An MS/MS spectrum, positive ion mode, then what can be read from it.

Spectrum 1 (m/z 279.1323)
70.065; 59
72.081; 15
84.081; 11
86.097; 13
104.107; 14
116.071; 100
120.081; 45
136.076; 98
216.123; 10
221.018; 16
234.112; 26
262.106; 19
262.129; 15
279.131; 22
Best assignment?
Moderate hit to tyrosyl-proline, NC(Cc1ccc(O)cc1)C(=O)N1CCCC1C(=O)O; C14H18N2O4 as [M+H]+. The formula is firmer than the structure. Belongs to Organic acids and derivatives > Carboxylic acids and derivatives. RT = 36 s.
Peak formulas, by exact mass: 70.065: C4H8N+; 72.081: C4H10N+; 84.081: C5H10N+; 86.097: C5H12N+; 116.071: C5H10NO2+; 120.081: C8H10N+; 136.076: C8H10NO+; 234.112: C13H16NO3+ loss of CH3NO; 262.106: C14H16NO4+ loss of NH3; 279.131: C14H19N2O4+ precursor

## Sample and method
Organism or sample type: Mus musculus
Mass spectrometer: Q-Exactive
Preparation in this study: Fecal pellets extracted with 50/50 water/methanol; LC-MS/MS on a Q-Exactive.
Medium: high-fat diet
Cage: 4
Treatment: room air control
Material: feces
Dose: 8 weeks
Time: collection 7
Extract: 50/50 water/methanol
Latitude and longitude as deposited: 32.84 N, 117.26 W
Setting: On counter
Genotype: LDLR knockout
Project: Mouse Fecal Metabolites
Keywords: Mouse, Fecal, Feces
Accession: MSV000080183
